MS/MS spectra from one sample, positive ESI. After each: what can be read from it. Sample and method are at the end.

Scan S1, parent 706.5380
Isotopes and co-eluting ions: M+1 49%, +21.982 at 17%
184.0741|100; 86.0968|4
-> Level 3: PC 30:0 | C38H76NO8P | [M+H]+. Eluted at 8.3 min. CE 27.5.
Fragment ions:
184.0741 C5H15NO4P+
86.0968 C5H12N+

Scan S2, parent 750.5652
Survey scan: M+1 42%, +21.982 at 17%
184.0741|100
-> C40H81NO9P+; most likely C40H80NO9P as [M+H]+. No structure assigned. Likely class: Glycerophospholipids. Confidence 0.93. Eluted at 8.3 min. CE 27.5.
Fragment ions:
184.0741 C5H15NO4P+

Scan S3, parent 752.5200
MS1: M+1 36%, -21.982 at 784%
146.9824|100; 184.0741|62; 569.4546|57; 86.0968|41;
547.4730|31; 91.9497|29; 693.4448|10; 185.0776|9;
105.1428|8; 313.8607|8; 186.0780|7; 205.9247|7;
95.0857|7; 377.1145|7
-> C40H76NNaO8P+; most likely C40H76NO8P as [M+Na]+. No structure assigned. Likely class: Glycerophospholipids. Confidence 0.95. Eluted at 8.3 min. CE 27.5.
Fragment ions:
693.4448 C37H67NaO8P+ (C3H9N lost)
146.9824 C2H5NaO4P+
95.0857 C7H11+
86.0968 C5H12N+

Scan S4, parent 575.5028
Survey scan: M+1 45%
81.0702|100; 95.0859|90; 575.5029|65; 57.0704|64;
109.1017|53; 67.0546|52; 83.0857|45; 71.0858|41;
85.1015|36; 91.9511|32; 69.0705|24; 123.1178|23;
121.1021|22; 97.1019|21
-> C37H67O4+; most likely C37H68O5 as [M+H-H2O]+. No structure assigned. Likely class: Glycerolipids. Confidence 0.93. Eluted at 8.3 min. CE 27.5.
Fragment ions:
575.5029 C37H67O4+ precursor
123.1178 C9H15+
121.1021 C9H13+
109.1017 C8H13+
97.1019 C7H13+
95.0859 C7H11+
85.1015 C6H13+
83.0857 C6H11+
81.0702 C6H9+
71.0858 C5H11+
69.0705 C5H9+
67.0546 C5H7+
57.0704 C4H9+

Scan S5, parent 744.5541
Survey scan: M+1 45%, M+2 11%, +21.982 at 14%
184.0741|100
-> C41H79NO8P+; most likely C41H78NO8P as [M+H]+. No structure assigned. Likely class: Glycerophospholipids. Confidence 1.00. Eluted at 8.3 min. CE 27.5.
Fragment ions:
184.0741 C5H15NO4P+

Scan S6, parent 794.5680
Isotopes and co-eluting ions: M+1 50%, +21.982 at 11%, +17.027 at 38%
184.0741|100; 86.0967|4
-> C45H81NO8P+; most likely C45H80NO8P as [M+H]+. No structure assigned. Likely class: Glycerophospholipids. Confidence 1.00. Eluted at 8.4 min. CE 27.5.
Fragment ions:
184.0741 C5H15NO4P+
86.0967 C5H12N+

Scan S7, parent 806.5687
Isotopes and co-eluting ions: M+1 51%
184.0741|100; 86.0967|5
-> Lipid PC 38:6 (C46H80NO8P, [M+H]+); chains and positions are not fixed. Confidence 0.97. Eluted at 8.4 min. CE 27.5.
Fragment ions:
184.0741 C5H15NO4P+
86.0967 C5H12N+

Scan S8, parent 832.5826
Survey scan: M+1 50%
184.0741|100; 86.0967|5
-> C48H83NO8P+; most likely C48H82NO8P as [M+H]+. No structure assigned. Likely class: Glycerophospholipids. Confidence 1.00. Eluted at 8.4 min. CE 27.5.
Fragment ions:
184.0741 C5H15NO4P+
86.0967 C5H12N+

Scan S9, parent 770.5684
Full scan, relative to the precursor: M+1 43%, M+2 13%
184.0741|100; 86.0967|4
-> Ion formula C43H81NO8P+; adduct and structure open. Likely class: Glycerophospholipids. Confidence 0.99. Eluted at 8.4 min. CE 27.5.
Fragment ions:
184.0741 C5H15NO4P+
86.0967 C5H12N+

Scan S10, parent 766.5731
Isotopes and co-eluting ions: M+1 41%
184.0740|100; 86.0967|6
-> Ion formula C44H81NO7P+; adduct and structure open. Likely class: Glycerophospholipids. Confidence 1.00. Eluted at 8.4 min. CE 27.5.
Fragment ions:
184.0740 C5H15NO4P+
86.0967 C5H12N+

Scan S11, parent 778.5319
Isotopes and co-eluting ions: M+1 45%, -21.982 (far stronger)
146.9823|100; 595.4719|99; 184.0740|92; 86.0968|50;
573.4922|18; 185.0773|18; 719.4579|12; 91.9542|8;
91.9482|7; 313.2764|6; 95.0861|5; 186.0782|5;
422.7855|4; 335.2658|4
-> Ion formula C42H78NNaO8P+; adduct and structure open. Likely class: Glycerophospholipids. Confidence 0.97. Eluted at 8.4 min. CE 27.5.
Fragment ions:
313.2764 C19H37O3+
146.9823 C2H5NaO4P+
95.0861 C7H11+
86.0968 C5H12N+

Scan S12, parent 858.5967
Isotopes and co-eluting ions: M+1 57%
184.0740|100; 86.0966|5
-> PC 42:8, C50H84NO8P, [M+H]+; phosphatidylcholine by its class-specific fragments. Eluted at 8.6 min. CE 27.5.
Fragment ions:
184.0740 C5H15NO4P+
86.0966 C5H12N+

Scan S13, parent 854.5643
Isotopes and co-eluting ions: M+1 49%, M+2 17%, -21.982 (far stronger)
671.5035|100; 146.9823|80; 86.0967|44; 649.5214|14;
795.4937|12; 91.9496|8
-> C48H82NNaO8P+; most likely C48H82NO8P as [M+Na]+. No structure assigned. Likely class: Glycerophospholipids. Confidence 0.94. Eluted at 8.6 min. CE 27.5.
Fragment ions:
795.4937 C45H73NaO8P+ (C3H9N lost)
146.9823 C2H5NaO4P+
86.0967 C5H12N+

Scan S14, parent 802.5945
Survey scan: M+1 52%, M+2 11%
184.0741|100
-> Lipid PC 36:2;O (C44H84NO9P, [M+H]+); chains and positions are not fixed. Confidence 0.93. Eluted at 8.6 min. CE 27.5.
Fragment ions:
184.0741 C5H15NO4P+

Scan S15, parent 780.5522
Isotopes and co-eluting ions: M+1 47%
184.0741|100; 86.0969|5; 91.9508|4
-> Fragments are those of a phosphatidylcholine. Mass fits PC 36:5, C44H78NO8P, as [M+H]+. Sum composition; the individual chains are not resolved. Eluted at 8.6 min. CE 27.5.
Fragment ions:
184.0741 C5H15NO4P+
86.0969 C5H12N+

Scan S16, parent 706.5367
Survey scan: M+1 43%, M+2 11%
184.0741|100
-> Lipid PC 30:0 (C38H76NO8P, [M+H]+); chains and positions are not fixed. Confidence 0.92. Eluted at 8.7 min. CE 27.5.
Fragment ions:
184.0741 C5H15NO4P+

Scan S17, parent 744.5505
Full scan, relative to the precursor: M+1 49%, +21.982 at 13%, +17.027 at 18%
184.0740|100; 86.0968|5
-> C41H79NO8P+; most likely C41H78NO8P as [M+H]+. No structure assigned. Likely class: Glycerophospholipids. Confidence 1.00. Eluted at 8.7 min. CE 27.5.
Fragment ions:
184.0740 C5H15NO4P+
86.0968 C5H12N+

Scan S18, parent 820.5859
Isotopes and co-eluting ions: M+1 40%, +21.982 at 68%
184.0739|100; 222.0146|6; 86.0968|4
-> Ion formula C47H83NO8P+; adduct and structure open. Likely class: Glycerophospholipids. Confidence 0.99. Eluted at 8.7 min. CE 27.5.
Fragment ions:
184.0739 C5H15NO4P+
86.0968 C5H12N+

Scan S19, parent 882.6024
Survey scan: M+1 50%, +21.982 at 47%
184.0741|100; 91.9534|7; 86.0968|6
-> Fragments are those of a phosphatidylcholine. Mass fits PC 44:10, C52H84NO8P, as [M+H]+. Only the total of carbons and double bonds is known. Eluted at 8.7 min. CE 27.5.
Fragment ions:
184.0741 C5H15NO4P+
86.0968 C5H12N+

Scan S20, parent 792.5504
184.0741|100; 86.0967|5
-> Best ion formula, uncertain: C45H79NO8P+. Eluted at 8.7 min. CE 27.5.
Fragment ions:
184.0741 C5H15NO4P+
86.0967 C5H12N+

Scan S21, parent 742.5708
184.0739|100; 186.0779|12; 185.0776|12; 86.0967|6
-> [M+H]+ of PC O-34:3, C42H80NO7P (rule-based lipid annotation). Eluted at 8.8 min. CE 27.5.
Fragment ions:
184.0739 C5H15NO4P+
86.0967 C5H12N+

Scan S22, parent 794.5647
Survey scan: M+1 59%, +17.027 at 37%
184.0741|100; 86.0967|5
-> Ion formula C45H81NO8P+; adduct and structure open. Likely class: Glycerophospholipids. Confidence 1.00. Eluted at 8.8 min. CE 27.5.
Fragment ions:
184.0741 C5H15NO4P+
86.0967 C5H12N+

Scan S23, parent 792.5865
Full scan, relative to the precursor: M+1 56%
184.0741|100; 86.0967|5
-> ether phosphatidylcholine; PC O-38:6; C46H82NO7P; [M+H]+. Eluted at 8.8 min. CE 27.5.
Fragment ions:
184.0741 C5H15NO4P+
86.0967 C5H12N+

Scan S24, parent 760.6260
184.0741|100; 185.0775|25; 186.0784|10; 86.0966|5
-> Lipid PC O-35:1 (C43H86NO7P, [M+H]+); chains and positions are not fixed. Confidence 0.91. Eluted at 8.8 min. CE 27.5.
Fragment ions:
184.0741 C5H15NO4P+
86.0966 C5H12N+

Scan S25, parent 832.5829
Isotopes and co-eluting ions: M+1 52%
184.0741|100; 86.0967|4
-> C48H83NO8P+; most likely C48H82NO8P as [M+H]+. No structure assigned. Likely class: Glycerophospholipids. Confidence 1.00. Eluted at 8.8 min. CE 27.5.
Fragment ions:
184.0741 C5H15NO4P+
86.0967 C5H12N+

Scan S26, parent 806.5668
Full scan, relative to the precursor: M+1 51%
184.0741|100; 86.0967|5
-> [M+H]+ of PC 38:6, C46H80NO8P (rule-based lipid annotation). Eluted at 8.8 min. CE 27.5.
Fragment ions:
184.0741 C5H15NO4P+
86.0967 C5H12N+

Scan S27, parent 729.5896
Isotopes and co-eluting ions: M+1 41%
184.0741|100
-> Lipid SM 36:2;O2 (C41H81N2O6P, [M+H]+); chains and positions are not fixed. Confidence 1.00. Eluted at 8.8 min. CE 27.5.
Fragment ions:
184.0741 C5H15NO4P+

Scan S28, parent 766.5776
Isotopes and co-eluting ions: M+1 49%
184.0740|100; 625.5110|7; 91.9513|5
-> Lipid: PC O-36:5 (C44H80NO7P, [M+H]+). Sum composition; the individual chains are not resolved. Eluted at 8.9 min. CE 27.5.
Fragment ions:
184.0740 C5H15NO4P+

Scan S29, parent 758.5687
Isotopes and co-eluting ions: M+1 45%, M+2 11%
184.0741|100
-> Lipid PC 34:2 (C42H80NO8P, [M+H]+); chains and positions are not fixed. Confidence 0.99. Eluted at 8.9 min. CE 27.5.
Fragment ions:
184.0741 C5H15NO4P+

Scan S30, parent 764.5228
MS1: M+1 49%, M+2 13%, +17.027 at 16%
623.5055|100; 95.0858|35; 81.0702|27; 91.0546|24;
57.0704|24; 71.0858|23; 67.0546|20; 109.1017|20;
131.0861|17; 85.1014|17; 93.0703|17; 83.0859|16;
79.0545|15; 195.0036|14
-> Ion formula C43H75NO8P+; adduct and structure open. Likely class: Glycerophospholipids. Confidence 1.00. Eluted at 8.9 min. CE 27.5.
Fragment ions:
623.5055 C41H67O4+
131.0861 C10H11+
109.1017 C8H13+
95.0858 C7H11+
93.0703 C7H9+
91.0546 C7H7+
85.1014 C6H13+
83.0859 C6H11+
81.0702 C6H9+
79.0545 C6H7+
71.0858 C5H11+
67.0546 C5H7+
57.0704 C4H9+

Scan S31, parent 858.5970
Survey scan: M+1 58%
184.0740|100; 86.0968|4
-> Lipid: PC 42:8 (C50H84NO8P, [M+H]+). Only the total of carbons and double bonds is known. Eluted at 9.0 min. CE 27.5.
Fragment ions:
184.0740 C5H15NO4P+
86.0968 C5H12N+

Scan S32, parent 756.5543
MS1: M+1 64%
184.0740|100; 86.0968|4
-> [M+H]+ of PC 34:3, C42H78NO8P (rule-based lipid annotation). Only the total of carbons and double bonds is known. Eluted at 9.0 min. CE 27.5.
Fragment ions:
184.0740 C5H15NO4P+
86.0968 C5H12N+

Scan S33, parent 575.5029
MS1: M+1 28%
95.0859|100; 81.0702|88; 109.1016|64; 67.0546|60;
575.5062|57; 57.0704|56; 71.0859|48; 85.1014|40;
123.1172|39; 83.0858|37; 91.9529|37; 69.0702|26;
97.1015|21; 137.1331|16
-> Ion formula C37H67O4+; adduct and structure open. Likely class: Glycerolipids. Confidence 1.00. Eluted at 9.0 min. CE 27.5.
Fragment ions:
575.5062 C37H67O4+ precursor
137.1331 C10H17+
123.1172 C9H15+
109.1016 C8H13+
97.1015 C7H13+
95.0859 C7H11+
85.1014 C6H13+
83.0858 C6H11+
81.0702 C6H9+
71.0859 C5H11+
69.0702 C5H9+
67.0546 C5H7+
57.0704 C4H9+

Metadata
Sample origin: Mus musculus
Mass spectrometer: Thermo Q Exactive Orbitrap
Material: blood plasma
Medium: linoleic acid-enriched diet
Treatment: dimethyl fumarate
Sample metadata: diet: LA; chromatography: Reversed phase; Thermo Acclaim C30 (150 x 2.1mm,3um)
Study: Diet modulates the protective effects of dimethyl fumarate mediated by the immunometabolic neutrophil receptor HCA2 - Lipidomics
